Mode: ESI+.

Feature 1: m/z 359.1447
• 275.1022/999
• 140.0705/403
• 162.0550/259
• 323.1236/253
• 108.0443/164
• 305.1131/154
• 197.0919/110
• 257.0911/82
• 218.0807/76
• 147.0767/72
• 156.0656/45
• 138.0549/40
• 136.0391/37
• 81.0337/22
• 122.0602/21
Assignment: Ion C15H23N2O8+, likely [M+H]+ of C15H22N2O8; structure open. Elutes at 0.5 min.
Peak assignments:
323.1236 C15H19N2O6+ loss of 2 H2O
305.1131 C15H17N2O5+ loss of 3 H2O
275.1022 C14H15N2O4+ loss of CH8O4
257.0911 C14H13N2O3+
218.0807 C12H12NO3+
197.0919 C9H13N2O3+
162.0550 C9H8NO2+
156.0656 C7H10NO3+
147.0767 C5H11N2O3+
140.0705 C7H10NO2+
138.0549 C7H8NO2+
108.0443 C6H6NO+

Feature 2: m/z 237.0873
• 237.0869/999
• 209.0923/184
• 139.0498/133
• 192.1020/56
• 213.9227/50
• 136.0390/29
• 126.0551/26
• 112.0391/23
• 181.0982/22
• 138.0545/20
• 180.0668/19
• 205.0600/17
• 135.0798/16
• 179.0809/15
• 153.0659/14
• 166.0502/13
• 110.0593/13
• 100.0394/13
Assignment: The ion is C11H13N2O4+. Elutes at 0.8 min.
Peak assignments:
237.0869 precursor
209.0923 C10H13N2O3+ loss of CO
205.0600 C10H9N2O3+ loss of CH4O
179.0809 C9H11N2O2+ loss of C2H2O2
166.0502 C8H8NO3+ loss of C3H5NO
153.0659 C7H9N2O2+ loss of C4H4O2
139.0498 C6H7N2O2+ loss of C5H6O2
138.0545 C7H8NO2+ loss of C4H5NO2
136.0390 C7H6NO2+
135.0798 C9H11O+
126.0551 C6H8NO2+
112.0391 C5H6NO2+
110.0593 C6H8NO+
100.0394 C4H6NO2+

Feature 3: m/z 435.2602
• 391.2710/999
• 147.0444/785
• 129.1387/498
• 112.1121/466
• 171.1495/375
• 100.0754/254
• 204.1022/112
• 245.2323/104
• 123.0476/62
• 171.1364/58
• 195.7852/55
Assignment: Ion C22H35N4O5+, likely [M+H]+ of C22H34N4O5; structure open. Class: Cinnamic acids and derivatives. Elutes at 1.3 min.
Structure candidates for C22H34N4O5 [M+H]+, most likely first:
NCCCN(CCCCNCCCNC(=O)CC(=O)O)C(=O)C=Cc1ccc(O)cc1 (in silico), p=0.09
O=C(O)CC(=O)NCCCNCCCCNCCCNC(=O)C=Cc1ccc(O)cc1 (in silico), p=0.05
not listed, p=0.86
Peak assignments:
391.2710 C21H35N4O3+ loss of CO2
204.1022 C12H14NO2+
171.1495 C9H19N2O+
147.0444 C9H7O2+
129.1387 C7H17N2+
112.1121 C7H14N+
100.0754 C5H10NO+

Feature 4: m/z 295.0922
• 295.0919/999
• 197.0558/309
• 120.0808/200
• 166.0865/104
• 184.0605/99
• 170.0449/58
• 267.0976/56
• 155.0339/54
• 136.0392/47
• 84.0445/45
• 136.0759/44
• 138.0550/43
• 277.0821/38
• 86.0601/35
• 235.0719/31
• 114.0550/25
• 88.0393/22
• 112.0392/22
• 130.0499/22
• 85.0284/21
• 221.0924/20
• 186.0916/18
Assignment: Ion C13H15N2O6+, likely [M+H]+ of C13H14N2O6; structure open. Elutes at 1.5 min.
Peak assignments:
295.0919 precursor
277.0821 C13H13N2O5+ loss of H2O
267.0976 C12H15N2O5+ loss of CO
235.0719 C11H11N2O4+ loss of C2H4O2
221.0924 C11H13N2O3+ loss of C2H2O3
197.0558 C8H9N2O4+ loss of C5H6O2
186.0916 C12H12NO+
184.0605 C8H10NO4+
170.0449 C7H8NO4+
166.0865 C9H12NO2+
155.0339 C7H7O4+
138.0550 C7H8NO2+
136.0759 C8H10NO+
136.0392 C7H6NO2+
130.0499 C5H8NO3+
120.0808 C8H10N+
114.0550 C5H8NO2+
112.0392 C5H6NO2+
88.0393 C3H6NO2+
86.0601 C4H8NO+
85.0284 C4H5O2+
84.0445 C4H6NO+

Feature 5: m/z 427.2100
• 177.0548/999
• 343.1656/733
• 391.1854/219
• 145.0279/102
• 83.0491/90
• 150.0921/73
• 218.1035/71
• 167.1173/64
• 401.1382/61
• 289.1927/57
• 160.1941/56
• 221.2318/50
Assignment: Ion C20H31N2O8+, likely [M+H]+ of C20H30N2O8; structure open. Elutes at 1.6 min.
Structure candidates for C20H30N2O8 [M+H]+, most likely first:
COc1cc(C=CC(=O)NCCCCNCC(=O)C(O)C(O)C(O)CO)ccc1O (in silico), p=0.22
not listed, p=0.78
Peak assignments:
391.1854 C20H27N2O6+ loss of 2 H2O
343.1656 C19H23N2O4+ loss of CH8O4
177.0548 C10H9O3+
167.1173 C9H15N2O+
150.0921 C9H12NO+
145.0279 C9H5O2+
83.0491 C5H7O+

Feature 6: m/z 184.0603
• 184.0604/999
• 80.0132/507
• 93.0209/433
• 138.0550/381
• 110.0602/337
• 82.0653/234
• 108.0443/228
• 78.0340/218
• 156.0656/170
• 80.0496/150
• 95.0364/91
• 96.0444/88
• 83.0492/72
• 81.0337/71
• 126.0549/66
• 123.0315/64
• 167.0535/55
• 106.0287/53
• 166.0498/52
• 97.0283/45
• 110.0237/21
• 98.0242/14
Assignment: Ion C8H10NO4+, likely [M+H]+ of C8H9NO4; structure open. Class: Pyridines and derivatives. Elutes at 2.0 min.
Structure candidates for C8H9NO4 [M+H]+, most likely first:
3,6-dimethoxypyridine-2-carboxylic acid, COc1ccc(OC)c(C(=O)O)n1, p=0.11
not listed, p=0.89
Peak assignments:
184.0604 precursor
166.0498 C8H8NO3+ loss of H2O
156.0656 C7H10NO3+ loss of CO
138.0550 C7H8NO2+ loss of CH2O2
126.0549 C6H8NO2+ loss of C2H2O2
123.0315 C6H5NO2+•
110.0602 C6H8NO+ loss of C2H2O3
110.0237 C5H4NO2+ loss of C3H6O2
108.0443 C6H6NO+ loss of C2H4O3
106.0287 C6H4NO+ loss of C2H6O3
97.0283 C5H5O2+ loss of C3H5NO2
96.0444 C5H6NO+ loss of C3H4O3
95.0364 C5H5NO+•
93.0209 C5H3NO+•
83.0492 C5H7O+
82.0653 C5H8N+
81.0337 C5H5O+
80.0496 C5H6N+
80.0132 C4H2NO+
78.0340 C5H4N+

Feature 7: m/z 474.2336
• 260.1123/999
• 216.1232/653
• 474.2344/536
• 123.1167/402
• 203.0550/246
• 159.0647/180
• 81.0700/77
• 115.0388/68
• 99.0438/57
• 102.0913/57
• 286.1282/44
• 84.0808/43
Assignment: Best ion formula, uncertain: C22H36NO10+. Elutes at 2.3 min.
Peak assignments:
474.2344 precursor
286.1282 C13H20NO6+
260.1123 C11H18NO6+
216.1232 C10H18NO4+
203.0550 C8H11O6+
159.0647 C7H11O4+
123.1167 C9H15+
115.0388 C5H7O3+
102.0913 C5H12NO+
99.0438 C5H7O2+
84.0808 C5H10N+
81.0700 C6H9+

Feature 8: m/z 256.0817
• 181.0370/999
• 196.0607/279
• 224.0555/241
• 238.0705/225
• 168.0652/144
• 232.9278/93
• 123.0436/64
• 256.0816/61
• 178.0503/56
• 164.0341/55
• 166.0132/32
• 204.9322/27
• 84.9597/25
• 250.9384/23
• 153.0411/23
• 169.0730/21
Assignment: Ion C11H14NO6+, likely [M+H]+ of C11H13NO6; structure open. Elutes at 2.7 min.
Peak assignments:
256.0816 precursor
238.0705 C11H12NO5+ loss of H2O
224.0555 C10H10NO5+ loss of CH4O
196.0607 C9H10NO4+ loss of C2H4O2
181.0370 C8H7NO4+•
178.0503 C9H8NO3+ loss of C2H6O3
168.0652 C8H10NO3+ loss of C3H4O3
164.0341 C8H6NO3+ loss of C3H8O3
123.0436 C7H7O2+

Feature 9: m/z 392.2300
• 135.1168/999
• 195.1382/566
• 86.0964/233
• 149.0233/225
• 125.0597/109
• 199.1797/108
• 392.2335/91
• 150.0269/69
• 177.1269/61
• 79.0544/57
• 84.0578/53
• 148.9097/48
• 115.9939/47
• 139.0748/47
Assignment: The ion is C18H34NO8+. Class: Fatty Acyls. Elutes at 2.8 min.
Peak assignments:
195.1382 C12H19O2+
177.1269 C12H17O+
149.0233 C8H5O3+
139.0748 C8H11O2+
135.1168 C10H15+
125.0597 C7H9O2+
79.0544 C6H7+

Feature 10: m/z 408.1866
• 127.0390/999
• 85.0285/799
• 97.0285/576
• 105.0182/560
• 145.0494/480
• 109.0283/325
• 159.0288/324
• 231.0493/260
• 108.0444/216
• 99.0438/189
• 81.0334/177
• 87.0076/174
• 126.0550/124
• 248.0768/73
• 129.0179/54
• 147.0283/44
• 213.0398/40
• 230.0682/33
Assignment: The ion is C17H30NO10+. Elutes at 3.2 min.
Peak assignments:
248.0768 C9H14NO7+
231.0493 C9H11O7+
213.0398 C9H9O6+
159.0288 C6H7O5+
147.0283 C5H7O5+
145.0494 C6H9O4+
129.0179 C5H5O4+
127.0390 C6H7O3+
109.0283 C6H5O2+
105.0182 C3H5O4+
99.0438 C5H7O2+
97.0285 C5H5O2+
87.0076 C3H3O3+
85.0285 C4H5O2+
81.0334 C5H5O+

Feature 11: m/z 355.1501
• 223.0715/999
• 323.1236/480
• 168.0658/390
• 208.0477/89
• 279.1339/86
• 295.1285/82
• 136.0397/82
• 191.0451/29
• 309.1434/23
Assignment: Ion C16H23N2O7+, likely [M+H]+ of C16H22N2O7; structure open. Elutes at 3.5 min.
Peak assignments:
323.1236 C15H19N2O6+ loss of CH4O
295.1285 C14H19N2O5+ loss of C2H4O2
279.1339 C14H19N2O4+ loss of C2H4O3
223.0715 C10H11N2O4+
168.0658 C8H10NO3+
136.0397 C7H6NO2+

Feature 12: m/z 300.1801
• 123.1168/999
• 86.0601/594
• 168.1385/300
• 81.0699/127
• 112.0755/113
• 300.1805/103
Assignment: The ion is C15H26NO5+. Elutes at 3.6 min.
Peak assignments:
300.1805 precursor
168.1385 C10H18NO+
123.1168 C9H15+
112.0755 C6H10NO+
86.0601 C4H8NO+
81.0699 C6H9+

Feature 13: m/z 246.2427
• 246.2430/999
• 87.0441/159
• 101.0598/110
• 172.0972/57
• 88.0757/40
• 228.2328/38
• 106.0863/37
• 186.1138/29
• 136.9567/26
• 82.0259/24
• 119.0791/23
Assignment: The ion is C14H32NO2+. Class: Fatty Acyls. Elutes at 3.7 min.
Peak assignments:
246.2430 precursor
228.2328 C14H30NO+ loss of H2O
101.0598 C5H9O2+
87.0441 C4H7O2+

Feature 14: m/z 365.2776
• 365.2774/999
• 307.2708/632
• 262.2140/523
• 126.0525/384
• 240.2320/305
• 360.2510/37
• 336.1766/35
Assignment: [M+Na]+ of C19H38N2O3: Lauramidopropyl betaine, CCCCCCCCCCCC(=O)NCCC[N+](C)(C)CC(=O)[O-], or an isomer much like it. Class: Carboxylic acids and derivatives. Elutes at 4.2 min.
Structure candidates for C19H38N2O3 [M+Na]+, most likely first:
Lauramidopropyl betaine, CCCCCCCCCCCC(=O)NCCC[N+](C)(C)CC(=O)[O-], p=0.94
not listed, p=0.06
Peak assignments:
365.2774 precursor
307.2708 C17H36N2NaO+ loss of C2H2O2
262.2140 C15H29NNaO+
240.2320 C15H30NO+
126.0525 C4H9NNaO2+

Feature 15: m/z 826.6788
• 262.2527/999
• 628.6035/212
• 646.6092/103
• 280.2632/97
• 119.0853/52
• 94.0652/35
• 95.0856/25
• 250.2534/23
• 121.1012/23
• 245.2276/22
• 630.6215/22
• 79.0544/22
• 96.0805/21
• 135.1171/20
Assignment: Ion C48H92NO9+, likely [M+H]+ of C48H91NO9; structure open. Class: Sphingolipids. Elutes at 5.8 min.
Peak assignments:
628.6035 C42H78NO2+
280.2632 C18H34NO+
262.2527 C18H32N+
119.0853 C9H11+

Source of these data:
Source: Zea mays, Bacillus subtilis
Acquired on: Q-Exactive
Preparation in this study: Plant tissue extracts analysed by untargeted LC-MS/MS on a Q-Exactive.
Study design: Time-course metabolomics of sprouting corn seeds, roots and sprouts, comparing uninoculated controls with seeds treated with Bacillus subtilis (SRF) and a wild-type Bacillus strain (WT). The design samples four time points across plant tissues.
Sample: time: time point T1; material: root
Project: Corn Time Laps II
MassIVE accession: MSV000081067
